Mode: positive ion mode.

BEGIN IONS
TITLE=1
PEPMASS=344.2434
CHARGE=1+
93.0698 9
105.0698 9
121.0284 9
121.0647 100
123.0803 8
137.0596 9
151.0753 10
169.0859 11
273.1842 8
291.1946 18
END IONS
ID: C18H34NO5+; most likely C18H30O5 as [M+NH4]+. No structure assigned. RT 3.7 min.
Peaks: 93.0698 C7H9+ | 105.0698 C8H9+ | 121.0284 C7H5O2+ | 123.0803 C8H11O+ | 151.0753 C9H11O2+ (loss of C9H23NO3) | 169.0859 C9H13O3+ (loss of C9H21NO2) | 273.1842 C18H25O2+ (loss of H9NO3) | 291.1946 C18H27O3+ (loss of 2 H2O + NH3)

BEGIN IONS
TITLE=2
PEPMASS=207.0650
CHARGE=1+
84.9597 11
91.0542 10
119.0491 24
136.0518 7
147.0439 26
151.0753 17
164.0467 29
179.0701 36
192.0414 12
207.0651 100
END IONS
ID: Ion formula C11H11O4+; adduct and structure open. RT 3.7 min.
Peaks: 91.0542 C7H7+ (loss of C4H4O4) | 119.0491 C8H7O+ (loss of C3H4O3) | 136.0518 C8H8O2+• | 147.0439 C9H7O2+ (loss of C2H4O2) | 151.0753 C9H11O2+ (loss of C2O2) | 164.0467 C9H8O3+• | 179.0701 C10H11O3+ (loss of CO) | 192.0414 C10H8O4+• | 207.0651 C11H11O4+ (precursor)

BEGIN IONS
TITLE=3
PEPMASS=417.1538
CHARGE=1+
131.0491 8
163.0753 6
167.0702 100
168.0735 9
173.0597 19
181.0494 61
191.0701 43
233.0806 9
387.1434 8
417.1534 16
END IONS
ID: Ion formula C22H25O8+; adduct and structure open. Class: Furanoid lignans. RT 3.7 min.
Peaks: 131.0491 C9H7O+ | 163.0753 C10H11O2+ | 167.0702 C9H11O3+ | 173.0597 C11H9O2+ | 181.0494 C9H9O4+ | 191.0701 C11H11O3+ | 233.0806 C13H13O4+ (loss of C9H12O4) | 387.1434 C21H23O7+ (loss of CH2O) | 417.1534 C22H25O8+ (precursor)

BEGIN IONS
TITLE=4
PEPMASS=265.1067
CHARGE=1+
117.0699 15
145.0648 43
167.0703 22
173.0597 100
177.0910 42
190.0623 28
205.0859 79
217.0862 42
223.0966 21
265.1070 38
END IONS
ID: Ion formula C14H17O5+; adduct and structure open. RT 3.7 min.
Peaks: 117.0699 C9H9+ (loss of C5H8O5) | 145.0648 C10H9O+ (loss of C4H8O4) | 167.0703 C9H11O3+ (loss of C5H6O2) | 173.0597 C11H9O2+ (loss of C3H8O3) | 177.0910 C11H13O2+ (loss of C3H4O3) | 190.0623 C11H10O3+• | 205.0859 C12H13O3+ (loss of C2H4O2) | 217.0862 C13H13O3+ (loss of CH4O2) | 223.0966 C12H15O4+ (loss of C2H2O) | 265.1070 C14H17O5+ (precursor)

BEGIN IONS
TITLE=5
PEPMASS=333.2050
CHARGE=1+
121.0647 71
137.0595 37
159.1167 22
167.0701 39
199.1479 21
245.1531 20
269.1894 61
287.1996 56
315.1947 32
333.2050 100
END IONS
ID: Ion formula C20H29O4+; adduct and structure open. RT 3.7 min.
Peaks: 159.1167 C12H15+ (loss of C8H14O4) | 167.0701 C9H11O3+ (loss of C11H18O) | 199.1479 C15H19+ (loss of C5H10O4) | 245.1531 C16H21O2+ (loss of C4H8O2) | 269.1894 C19H25O+ (loss of CH2O2 + H2O) | 287.1996 C19H27O2+ (loss of CH2O2) | 315.1947 C20H27O3+ (loss of H2O) | 333.2050 C20H29O4+ (precursor)

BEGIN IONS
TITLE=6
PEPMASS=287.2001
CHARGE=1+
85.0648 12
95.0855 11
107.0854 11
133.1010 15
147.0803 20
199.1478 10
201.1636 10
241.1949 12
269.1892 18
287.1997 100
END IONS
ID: Ion formula C19H27O2+; adduct and structure open. RT 3.7 min.
Peaks: 85.0648 C5H9O+ | 95.0855 C7H11+ (loss of C12H16O2) | 107.0854 C8H11+ (loss of C11H16O2) | 133.1010 C10H13+ (loss of C9H14O2) | 147.0803 C10H11O+ (loss of C9H16O) | 199.1478 C15H19+ (loss of C4H8O2) | 201.1636 C15H21+ (loss of C4H6O2) | 241.1949 C18H25+ (loss of CH2O2) | 269.1892 C19H25O+ (loss of H2O) | 287.1997 C19H27O2+ (precursor)

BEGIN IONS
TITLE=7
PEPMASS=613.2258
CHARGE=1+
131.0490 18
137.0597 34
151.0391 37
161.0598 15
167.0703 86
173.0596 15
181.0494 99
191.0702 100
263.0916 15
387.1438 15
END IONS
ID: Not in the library, but it fragments like HDPP-syringaresinol (COc1cc(C(=O)C(CO)Oc2c(OC)cc(C3OCC4C(c5cc(OC)c(O)c(OC)c5)OCC34)cc2OC)cc(OC)c1O) offset by -30.0106 = -CH2O. That gives C32H36O12 ([M+H]+). Treat the relationship as a lead only. RT 3.8 min.
Peaks: 131.0490 C9H7O+ | 151.0391 C8H7O3+ | 161.0598 C10H9O2+ | 167.0703 C9H11O3+ | 173.0596 C11H9O2+ | 181.0494 C9H9O4+ | 191.0702 C11H11O3+ | 263.0916 C14H15O5+ | 387.1438 C21H23O7+

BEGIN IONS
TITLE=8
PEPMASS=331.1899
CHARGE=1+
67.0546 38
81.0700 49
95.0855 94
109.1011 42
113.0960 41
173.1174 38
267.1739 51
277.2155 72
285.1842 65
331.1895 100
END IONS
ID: Ion formula C20H27O4+; adduct and structure open. RT 3.8 min.
Peaks: 67.0546 C5H7+ | 81.0700 C6H9+ | 95.0855 C7H11+ | 109.1011 C8H13+ | 113.0960 C7H13O+ | 173.1174 C9H17O3+ (loss of C11H10O) | 267.1739 C19H23O+ (loss of CH2O2 + H2O) | 285.1842 C19H25O2+ (loss of CH2O2) | 331.1895 C20H27O4+ (precursor)

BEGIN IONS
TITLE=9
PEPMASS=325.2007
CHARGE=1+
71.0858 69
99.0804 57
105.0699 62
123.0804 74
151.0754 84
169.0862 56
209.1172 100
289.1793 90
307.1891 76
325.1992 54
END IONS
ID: C18H29O5+; most likely C18H28O5 as [M+H]+. No structure assigned. RT 3.8 min.
Peaks: 71.0858 C5H11+ | 99.0804 C6H11O+ | 105.0699 C8H9+ | 123.0804 C8H11O+ | 151.0754 C9H11O2+ (loss of C9H18O3) | 169.0862 C9H13O3+ (loss of C9H16O2) | 209.1172 C12H17O3+ (loss of C6H12O2) | 289.1793 C18H25O3+ (loss of 2 H2O) | 307.1891 C18H27O4+ (loss of H2O) | 325.1992 C18H29O5+ (precursor)

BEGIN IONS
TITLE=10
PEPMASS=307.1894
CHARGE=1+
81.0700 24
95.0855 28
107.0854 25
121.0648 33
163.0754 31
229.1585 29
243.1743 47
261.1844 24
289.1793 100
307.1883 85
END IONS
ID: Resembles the [M+H-H2O]+ spectrum of artemisinin (CC1CCC2C(C)C(=O)OC3OC4(C)CCC1C32OO4, m/z 265.1434); the precursor differs by +C3H6. Ion formula C18H27O4+. The scaffold is a hypothesis. Co-elutes with scan 9, which gives this ion as a fragment: possibly formed in the source. RT 3.8 min.
Peaks: 81.0700 C6H9+ | 95.0855 C7H11+ | 107.0854 C8H11+ | 229.1585 C16H21O+ (loss of C2H6O3) | 243.1743 C17H23O+ (loss of CH2O2 + H2O) | 261.1844 C17H25O2+ (loss of CH2O2) | 289.1793 C18H25O3+ (loss of H2O) | 307.1883 C18H27O4+ (precursor)

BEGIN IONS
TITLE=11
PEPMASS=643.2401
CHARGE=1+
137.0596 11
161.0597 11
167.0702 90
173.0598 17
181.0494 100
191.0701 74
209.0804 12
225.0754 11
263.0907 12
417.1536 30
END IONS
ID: C33H39O13+; most likely C33H38O13 as [M+H]+. No structure assigned. Class: Furanoid lignans. RT 3.9 min.
Peaks: 161.0597 C10H9O2+ | 167.0702 C9H11O3+ | 173.0598 C11H9O2+ | 181.0494 C9H9O4+ | 191.0701 C11H11O3+ | 209.0804 C11H13O4+ | 225.0754 C11H13O5+ | 263.0907 C14H15O5+ | 417.1536 C22H25O8+

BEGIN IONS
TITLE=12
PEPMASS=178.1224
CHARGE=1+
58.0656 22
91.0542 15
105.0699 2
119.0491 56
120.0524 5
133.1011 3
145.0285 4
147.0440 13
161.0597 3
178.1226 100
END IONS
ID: Ion formula C11H16NO+; adduct and structure open. RT 3.9 min.
Structure candidates for C11H16NO [M]+, most likely first: (2-formylphenyl)methyl-trimethylazanium, C[N+](C)(C)Cc1ccccc1C=O 0.16 | trimethyl(phenacyl)azanium, C[N+](C)(C)CC(=O)c1ccccc1 0.09 | (3-formylphenyl)methyl-trimethylazanium, C[N+](C)(C)Cc1cccc(C=O)c1 0.06 | something else 0.69
Peaks: 58.0656 C3H8N+ (loss of C8H8O) | 91.0542 C7H7+ (loss of C4H9NO) | 105.0699 C8H9+ (loss of C3H7NO) | 119.0491 C8H7O+ (loss of C3H9N) | 133.1011 C10H13+ (loss of CH3NO) | 178.1226 C11H16NO+ (precursor)

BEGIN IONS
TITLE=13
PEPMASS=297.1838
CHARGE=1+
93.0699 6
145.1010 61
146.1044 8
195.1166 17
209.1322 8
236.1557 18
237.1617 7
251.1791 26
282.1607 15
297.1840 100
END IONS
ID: Ion formula C20H25O2+; adduct and structure open. RT 4.0 min.
Peaks: 93.0699 C7H9+ | 145.1010 C11H13+ (loss of C9H12O2) | 195.1166 C15H15+ (loss of C5H10O2) | 209.1322 C16H17+ (loss of C4H8O2) | 236.1557 C18H20+• | 251.1791 C19H23+ (loss of CH2O2) | 282.1607 C19H22O2+• | 297.1840 C20H25O2+ (precursor)

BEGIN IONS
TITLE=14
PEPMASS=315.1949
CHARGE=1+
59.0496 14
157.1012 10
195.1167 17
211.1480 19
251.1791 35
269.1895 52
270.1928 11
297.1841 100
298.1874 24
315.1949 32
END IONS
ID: Ion formula C20H27O3+; adduct and structure open. RT 4.0 min.
Peaks: 59.0496 C3H7O+ | 157.1012 C12H13+ (loss of C8H14O3) | 195.1167 C15H15+ (loss of C5H12O3) | 211.1480 C16H19+ (loss of C4H8O3) | 251.1791 C19H23+ (loss of CH2O2 + H2O) | 269.1895 C19H25O+ (loss of CH2O2) | 297.1841 C20H25O2+ (loss of H2O) | 315.1949 C20H27O3+ (precursor)

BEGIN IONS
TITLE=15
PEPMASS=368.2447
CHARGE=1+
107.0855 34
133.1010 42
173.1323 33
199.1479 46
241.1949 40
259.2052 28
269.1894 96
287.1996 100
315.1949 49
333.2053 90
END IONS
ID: C20H34NO5+; most likely C20H30O5 as [M+NH4]+. No structure assigned. RT 4.0 min.
Peaks: 107.0855 C8H11+ | 133.1010 C10H13+ | 173.1323 C13H17+ (loss of C7H17NO5) | 199.1479 C15H19+ (loss of C5H15NO5) | 241.1949 C18H25+ (loss of C2H9NO5) | 259.2052 C18H27O+ (loss of C2H7NO4) | 269.1894 C19H25O+ (loss of CH9NO4) | 287.1996 C19H27O2+ (loss of CH7NO3) | 315.1949 C20H27O3+ (loss of 2 H2O + NH3) | 333.2053 C20H29O4+ (loss of H2O + NH3)

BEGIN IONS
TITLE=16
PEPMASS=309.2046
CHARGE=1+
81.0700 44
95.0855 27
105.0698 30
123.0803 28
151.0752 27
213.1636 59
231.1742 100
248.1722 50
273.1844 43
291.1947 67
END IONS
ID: Ion formula probably C18H29O4+. RT 4.0 min.
Peaks: 81.0700 C6H9+ | 95.0855 C7H11+ | 105.0698 C8H9+ | 123.0803 C8H11O+ (loss of C10H18O3) | 151.0752 C9H11O2+ (loss of C9H18O2) | 213.1636 C16H21+ (loss of C2H8O4) | 231.1742 C16H23O+ (loss of C2H6O3) | 273.1844 C18H25O2+ (loss of 2 H2O) | 291.1947 C18H27O3+ (loss of H2O)

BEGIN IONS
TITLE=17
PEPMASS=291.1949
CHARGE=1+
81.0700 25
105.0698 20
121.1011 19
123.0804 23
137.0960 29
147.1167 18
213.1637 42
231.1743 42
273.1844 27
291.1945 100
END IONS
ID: Ion formula C18H27O3+; adduct and structure open. RT 4.0 min.
Peaks: 81.0700 C6H9+ | 105.0698 C8H9+ (loss of C10H18O3) | 121.1011 C9H13+ (loss of C9H14O3) | 123.0804 C8H11O+ (loss of C10H16O2) | 137.0960 C9H13O+ (loss of C9H14O2) | 147.1167 C11H15+ (loss of C7H12O3) | 213.1637 C16H21+ (loss of C2H6O3) | 231.1743 C16H23O+ (loss of C2H4O2) | 273.1844 C18H25O2+ (loss of H2O) | 291.1945 C18H27O3+ (precursor)

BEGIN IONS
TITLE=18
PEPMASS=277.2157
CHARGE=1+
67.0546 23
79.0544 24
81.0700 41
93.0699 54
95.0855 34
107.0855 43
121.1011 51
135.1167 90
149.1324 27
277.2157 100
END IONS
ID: Ion formula C18H29O2+; adduct and structure open. RT 4.1 min.
Peaks: 67.0546 C5H7+ | 79.0544 C6H7+ (loss of C12H22O2) | 81.0700 C6H9+ (loss of C12H20O2) | 93.0699 C7H9+ (loss of C11H20O2) | 95.0855 C7H11+ (loss of C11H18O2) | 107.0855 C8H11+ (loss of C10H18O2) | 121.1011 C9H13+ (loss of C9H16O2) | 135.1167 C10H15+ (loss of C8H14O2) | 149.1324 C11H17+ (loss of C7H12O2) | 277.2157 C18H29O2+ (precursor)

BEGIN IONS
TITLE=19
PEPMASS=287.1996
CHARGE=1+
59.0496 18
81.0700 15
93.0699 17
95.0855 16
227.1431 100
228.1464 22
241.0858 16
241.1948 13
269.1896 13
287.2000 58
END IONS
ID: Ion formula C19H27O2+; adduct and structure open. RT 4.1 min.
Peaks: 59.0496 C3H7O+ | 81.0700 C6H9+ | 93.0699 C7H9+ (loss of C12H18O2) | 95.0855 C7H11+ (loss of C12H16O2) | 227.1431 C16H19O+ (loss of C3H8O) | 241.1948 C18H25+ (loss of CH2O2) | 269.1896 C19H25O+ (loss of H2O) | 287.2000 C19H27O2+ (precursor)

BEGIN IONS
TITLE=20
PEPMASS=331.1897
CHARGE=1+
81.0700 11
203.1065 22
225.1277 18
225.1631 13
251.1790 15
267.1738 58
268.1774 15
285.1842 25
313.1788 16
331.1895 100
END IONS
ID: Ion formula C20H27O4+; adduct and structure open. RT 4.2 min.
Peaks: 81.0700 C6H9+ | 203.1065 C13H15O2+ (loss of C7H12O2) | 225.1277 C16H17O+ (loss of C4H10O3) | 225.1631 C17H21+ (loss of C3H6O4) | 251.1790 C19H23+ (loss of CH4O4) | 267.1738 C19H23O+ (loss of CH2O2 + H2O) | 285.1842 C19H25O2+ (loss of CH2O2) | 313.1788 C20H25O3+ (loss of H2O) | 331.1895 C20H27O4+ (precursor)

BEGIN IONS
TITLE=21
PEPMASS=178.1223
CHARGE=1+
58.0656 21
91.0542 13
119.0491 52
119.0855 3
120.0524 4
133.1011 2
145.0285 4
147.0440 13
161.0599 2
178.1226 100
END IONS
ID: Ion formula C11H16NO+; adduct and structure open. RT 4.2 min.
Structure candidates for C11H16NO [M]+, most likely first: (2-formylphenyl)methyl-trimethylazanium, C[N+](C)(C)Cc1ccccc1C=O 0.16 | trimethyl(phenacyl)azanium, C[N+](C)(C)CC(=O)c1ccccc1 0.09 | (3-formylphenyl)methyl-trimethylazanium, C[N+](C)(C)Cc1cccc(C=O)c1 0.06 | something else 0.69
Peaks: 58.0656 C3H8N+ (loss of C8H8O) | 91.0542 C7H7+ (loss of C4H9NO) | 119.0491 C8H7O+ (loss of C3H9N) | 119.0855 C9H11+ (loss of C2H5NO) | 133.1011 C10H13+ (loss of CH3NO) | 178.1226 C11H16NO+ (precursor)

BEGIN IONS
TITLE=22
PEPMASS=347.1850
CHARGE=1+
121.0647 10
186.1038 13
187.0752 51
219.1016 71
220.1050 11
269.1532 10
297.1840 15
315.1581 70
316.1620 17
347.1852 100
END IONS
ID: Ion formula C20H27O5+; adduct and structure open. RT 4.2 min.
Peaks: 186.1038 C13H14O+• | 187.0752 C12H11O2+ (loss of C8H16O3) | 219.1016 C13H15O3+ (loss of C7H12O2) | 269.1532 C18H21O2+ (loss of C2H6O3) | 315.1581 C19H23O4+ (loss of CH4O) | 347.1852 C20H27O5+ (precursor)

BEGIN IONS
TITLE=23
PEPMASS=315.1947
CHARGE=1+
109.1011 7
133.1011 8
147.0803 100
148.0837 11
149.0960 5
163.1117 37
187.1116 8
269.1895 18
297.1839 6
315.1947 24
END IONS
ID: Ion formula C20H27O3+; adduct and structure open. RT 4.2 min.
Peaks: 109.1011 C8H13+ | 133.1011 C10H13+ (loss of C10H14O3) | 147.0803 C10H11O+ (loss of C10H16O2) | 149.0960 C10H13O+ (loss of C10H14O2) | 163.1117 C11H15O+ (loss of C9H12O2) | 187.1116 C13H15O+ (loss of C7H12O2) | 269.1895 C19H25O+ (loss of CH2O2) | 297.1839 C20H25O2+ (loss of H2O) | 315.1947 C20H27O3+ (precursor)

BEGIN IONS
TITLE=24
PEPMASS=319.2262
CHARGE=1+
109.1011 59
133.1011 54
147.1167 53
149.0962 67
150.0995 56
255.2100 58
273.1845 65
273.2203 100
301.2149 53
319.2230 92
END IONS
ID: C20H31O3+; most likely C20H30O3 as [M+H]+. No structure assigned. RT 4.2 min.
Peaks: 109.1011 C8H13+ | 133.1011 C10H13+ (loss of C10H18O3) | 147.1167 C11H15+ (loss of C9H16O3) | 149.0962 C10H13O+ (loss of C10H18O2) | 255.2100 C19H27+ (loss of CH2O2 + H2O) | 273.1845 C18H25O2+ (loss of C2H6O) | 273.2203 C19H29O+ (loss of CH2O2) | 301.2149 C20H29O2+ (loss of H2O) | 319.2230 C20H31O3+ (precursor)

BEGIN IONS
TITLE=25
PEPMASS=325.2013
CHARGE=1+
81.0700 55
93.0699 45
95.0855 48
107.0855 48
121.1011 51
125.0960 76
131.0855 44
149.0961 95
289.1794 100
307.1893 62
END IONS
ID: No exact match. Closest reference: FA 18:2;O3 ([M+H-2H2O]+ 293.2111), shifted by +31.9898 (+O2). Ion formula C18H29O5+. Treat the relationship as a lead only. RT 4.3 min.
Peaks: 81.0700 C6H9+ | 93.0699 C7H9+ | 95.0855 C7H11+ | 107.0855 C8H11+ | 121.1011 C9H13+ | 125.0960 C8H13O+ | 131.0855 C10H11+ (loss of C8H18O5) | 149.0961 C10H13O+ (loss of C8H16O4) | 289.1794 C18H25O3+ (loss of 2 H2O) | 307.1893 C18H27O4+ (loss of H2O)

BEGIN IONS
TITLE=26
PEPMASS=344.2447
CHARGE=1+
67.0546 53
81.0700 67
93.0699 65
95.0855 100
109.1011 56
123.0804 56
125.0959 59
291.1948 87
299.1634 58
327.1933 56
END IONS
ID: Ion formula C18H34NO5+; adduct and structure open. RT 4.3 min.
Peaks: 67.0546 C5H7+ | 81.0700 C6H9+ | 93.0699 C7H9+ | 95.0855 C7H11+ | 109.1011 C8H13+ | 123.0804 C8H11O+ | 125.0959 C8H13O+ | 291.1948 C18H27O3+ (loss of 2 H2O + NH3)

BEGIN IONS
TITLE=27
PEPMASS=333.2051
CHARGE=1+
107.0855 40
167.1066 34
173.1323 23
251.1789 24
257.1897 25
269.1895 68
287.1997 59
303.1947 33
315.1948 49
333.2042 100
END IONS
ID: Ion formula C20H29O4+; adduct and structure open. RT 4.3 min.
Peaks: 107.0855 C8H11+ | 167.1066 C10H15O2+ (loss of C10H14O2) | 173.1323 C13H17+ (loss of C7H12O4) | 251.1789 C19H23+ (loss of CH6O4) | 257.1897 C18H25O+ (loss of C2H4O3) | 269.1895 C19H25O+ (loss of CH2O2 + H2O) | 287.1997 C19H27O2+ (loss of CH2O2) | 303.1947 C19H27O3+ (loss of CH2O) | 315.1948 C20H27O3+ (loss of H2O) | 333.2042 C20H29O4+ (precursor)

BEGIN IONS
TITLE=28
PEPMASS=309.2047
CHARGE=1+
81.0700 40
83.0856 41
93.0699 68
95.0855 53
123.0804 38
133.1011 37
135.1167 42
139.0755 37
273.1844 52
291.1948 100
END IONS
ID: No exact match. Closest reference: FA 18:2;O3 ([M+H-2H2O]+ 293.2111), shifted by +15.9949 (+O). That gives C18H29O4+. Most simply an extra oxygen (hydroxylated or oxidized form), position undetermined. The scaffold is a hypothesis. RT 4.3 min.
Peaks: 81.0700 C6H9+ | 83.0856 C6H11+ | 93.0699 C7H9+ | 95.0855 C7H11+ | 123.0804 C8H11O+ (loss of C10H18O3) | 133.1011 C10H13+ (loss of C8H16O4) | 135.1167 C10H15+ (loss of C8H14O4) | 139.0755 C8H11O2+ (loss of C10H18O2) | 273.1844 C18H25O2+ (loss of 2 H2O) | 291.1948 C18H27O3+ (loss of H2O)

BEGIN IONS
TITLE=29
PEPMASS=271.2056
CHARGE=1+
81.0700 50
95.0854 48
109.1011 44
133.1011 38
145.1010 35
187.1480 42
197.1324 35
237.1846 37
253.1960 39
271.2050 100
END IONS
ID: Ion formula C19H27O+; adduct and structure open. RT 4.3 min.
Peaks: 81.0700 C6H9+ (loss of C13H18O) | 95.0854 C7H11+ (loss of C12H16O) | 109.1011 C8H13+ (loss of C11H14O) | 133.1011 C10H13+ (loss of C9H14O) | 145.1010 C11H13+ (loss of C8H14O) | 187.1480 C14H19+ (loss of C5H8O) | 197.1324 C15H17+ (loss of C4H10O) | 253.1960 C19H25+ (loss of H2O) | 271.2050 C19H27O+ (precursor)

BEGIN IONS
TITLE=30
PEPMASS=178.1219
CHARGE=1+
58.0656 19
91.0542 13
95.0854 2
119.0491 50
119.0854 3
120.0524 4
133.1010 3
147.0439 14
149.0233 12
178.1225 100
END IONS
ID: Ion formula C11H16NO+; adduct and structure open. RT 4.4 min.
Structure candidates for C11H16NO [M]+, most likely first: (2-formylphenyl)methyl-trimethylazanium, C[N+](C)(C)Cc1ccccc1C=O 0.16 | trimethyl(phenacyl)azanium, C[N+](C)(C)CC(=O)c1ccccc1 0.09 | (3-formylphenyl)methyl-trimethylazanium, C[N+](C)(C)Cc1cccc(C=O)c1 0.06 | something else 0.69
Peaks: 58.0656 C3H8N+ (loss of C8H8O) | 91.0542 C7H7+ (loss of C4H9NO) | 95.0854 C7H11+ (loss of C4H5NO) | 119.0491 C8H7O+ (loss of C3H9N) | 119.0854 C9H11+ (loss of C2H5NO) | 133.1010 C10H13+ (loss of CH3NO) | 178.1225 C11H16NO+ (precursor)

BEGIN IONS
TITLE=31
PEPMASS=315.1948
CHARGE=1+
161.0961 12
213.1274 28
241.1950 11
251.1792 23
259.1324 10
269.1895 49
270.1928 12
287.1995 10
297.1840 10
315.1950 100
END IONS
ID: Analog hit: 7-hydroxy-1,4a-dimethyl-9-oxo-7-propan-2-yl-2,3,4,4b,5,6,10,10a-octahydrophenanthrene-1-carboxylic acid | CC(C)C1(O)C=C2C(=O)CC3C(C)(C(=O)O)CCCC3(C)C2CC1 | [M+H-H2O]+ | delta -2.0157 | -H2. Ion formula C20H27O3+. The link is tentative. RT 4.4 min.
Peaks: 161.0961 C11H13O+ (loss of C9H14O2) | 213.1274 C15H17O+ (loss of C5H10O2) | 241.1950 C18H25+ (loss of C2H2O3) | 251.1792 C19H23+ (loss of CH2O2 + H2O) | 259.1324 C16H19O3+ (loss of C4H8) | 269.1895 C19H25O+ (loss of CH2O2) | 297.1840 C20H25O2+ (loss of H2O) | 315.1950 C20H27O3+ (precursor)

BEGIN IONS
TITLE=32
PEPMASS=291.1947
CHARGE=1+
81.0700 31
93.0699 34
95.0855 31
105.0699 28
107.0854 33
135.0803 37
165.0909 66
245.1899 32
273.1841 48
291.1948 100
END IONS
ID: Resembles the [M+H-H2O]+ spectrum of FA 18:4;O (m/z 275.2006); the precursor differs by +O. That gives C18H27O3+. The link is tentative. RT 4.4 min.
Peaks: 81.0700 C6H9+ | 93.0699 C7H9+ (loss of C11H18O3) | 95.0855 C7H11+ (loss of C11H16O3) | 105.0699 C8H9+ (loss of C10H18O3) | 107.0854 C8H11+ (loss of C10H16O3) | 135.0803 C9H11O+ (loss of C9H16O2) | 165.0909 C10H13O2+ (loss of C8H14O) | 245.1899 C17H25O+ (loss of CH2O2) | 273.1841 C18H25O2+ (loss of H2O) | 291.1948 C18H27O3+ (precursor)

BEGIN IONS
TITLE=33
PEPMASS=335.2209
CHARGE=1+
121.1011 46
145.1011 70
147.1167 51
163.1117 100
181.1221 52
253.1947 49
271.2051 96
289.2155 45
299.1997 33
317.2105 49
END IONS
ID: Ion formula C20H31O4+; adduct and structure open. RT 4.5 min.
Peaks: 121.1011 C9H13+ | 145.1011 C11H13+ (loss of C9H18O4) | 147.1167 C11H15+ (loss of C9H16O4) | 163.1117 C11H15O+ (loss of C9H16O3) | 181.1221 C11H17O2+ (loss of C9H14O2) | 253.1947 C19H25+ (loss of CH6O4) | 271.2051 C19H27O+ (loss of CH2O2 + H2O) | 289.2155 C19H29O2+ (loss of CH2O2) | 299.1997 C20H27O2+ (loss of 2 H2O) | 317.2105 C20H29O3+ (loss of H2O)

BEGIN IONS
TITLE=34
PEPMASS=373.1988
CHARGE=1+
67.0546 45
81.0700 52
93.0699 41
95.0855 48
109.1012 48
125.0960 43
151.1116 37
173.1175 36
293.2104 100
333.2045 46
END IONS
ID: Ion formula C20H30NaO5+; adduct and structure open. This ion alone may not settle the call. RT 4.5 min.
Peaks: 67.0546 C5H7+ | 81.0700 C6H9+ | 93.0699 C7H9+ | 95.0855 C7H11+ | 109.1012 C8H13+ | 125.0960 C8H13O+ | 151.1116 C10H15O+ | 173.1175 C9H17O3+ | 293.2104 C18H29O3+ (loss of C2HNaO2)

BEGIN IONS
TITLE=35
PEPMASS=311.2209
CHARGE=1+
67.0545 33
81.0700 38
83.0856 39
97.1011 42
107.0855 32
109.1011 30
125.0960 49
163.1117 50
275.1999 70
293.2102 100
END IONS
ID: Ion formula C18H31O4+; adduct and structure open. Class: Fatty Acyls. RT 4.5 min.
Peaks: 67.0545 C5H7+ | 81.0700 C6H9+ | 83.0856 C6H11+ | 97.1011 C7H13+ | 107.0855 C8H11+ | 109.1011 C8H13+ | 125.0960 C8H13O+ (loss of C10H18O3) | 163.1117 C11H15O+ (loss of C7H16O3) | 275.1999 C18H27O2+ (loss of 2 H2O) | 293.2102 C18H29O3+ (loss of H2O)

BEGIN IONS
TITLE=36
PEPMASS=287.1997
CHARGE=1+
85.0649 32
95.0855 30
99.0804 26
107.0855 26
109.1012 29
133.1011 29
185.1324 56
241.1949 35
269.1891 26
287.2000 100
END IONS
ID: Ion formula C19H27O2+; adduct and structure open. RT 4.6 min.
Peaks: 85.0649 C5H9O+ | 95.0855 C7H11+ (loss of C12H16O2) | 99.0804 C6H11O+ (loss of C13H16O) | 107.0855 C8H11+ (loss of C11H16O2) | 109.1012 C8H13+ (loss of C11H14O2) | 133.1011 C10H13+ (loss of C9H14O2) | 185.1324 C14H17+ (loss of C5H10O2) | 241.1949 C18H25+ (loss of CH2O2) | 269.1891 C19H25O+ (loss of H2O) | 287.2000 C19H27O2+ (precursor)

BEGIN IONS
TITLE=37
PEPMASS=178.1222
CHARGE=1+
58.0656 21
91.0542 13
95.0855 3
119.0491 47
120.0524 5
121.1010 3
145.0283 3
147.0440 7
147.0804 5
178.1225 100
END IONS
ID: Ion formula C11H16NO+; adduct and structure open. RT 4.6 min.
Structure candidates for C11H16NO [M]+, most likely first: (2-formylphenyl)methyl-trimethylazanium, C[N+](C)(C)Cc1ccccc1C=O 0.16 | trimethyl(phenacyl)azanium, C[N+](C)(C)CC(=O)c1ccccc1 0.09 | (3-formylphenyl)methyl-trimethylazanium, C[N+](C)(C)Cc1cccc(C=O)c1 0.06 | something else 0.69
Peaks: 58.0656 C3H8N+ (loss of C8H8O) | 91.0542 C7H7+ (loss of C4H9NO) | 95.0855 C7H11+ (loss of C4H5NO) | 119.0491 C8H7O+ (loss of C3H9N) | 121.1010 C9H13+ (loss of C2H3NO) | 147.0804 C10H11O+ (loss of CH5N) | 178.1225 C11H16NO+ (precursor)

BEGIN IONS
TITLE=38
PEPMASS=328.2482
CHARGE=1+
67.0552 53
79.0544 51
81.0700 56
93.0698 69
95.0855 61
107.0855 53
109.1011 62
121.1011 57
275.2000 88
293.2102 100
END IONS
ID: Ion formula C18H34NO4+; adduct and structure open. RT 4.6 min.
Peaks: 79.0544 C6H7+ | 81.0700 C6H9+ | 93.0698 C7H9+ | 95.0855 C7H11+ | 107.0855 C8H11+ | 109.1011 C8H13+ | 121.1011 C9H13+ | 275.2000 C18H27O2+ (loss of 2 H2O + NH3) | 293.2102 C18H29O3+ (loss of H2O + NH3)

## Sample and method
Species: Mus musculus
Mass spectrometer: Q Exactive
Study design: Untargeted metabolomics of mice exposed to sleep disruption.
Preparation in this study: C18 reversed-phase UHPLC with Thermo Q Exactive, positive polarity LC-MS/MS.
Treatment: sleep disruption (group not specified)
Strain: C57BL/6N
Method: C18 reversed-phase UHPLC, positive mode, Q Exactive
Data set: ONR MouseStudy
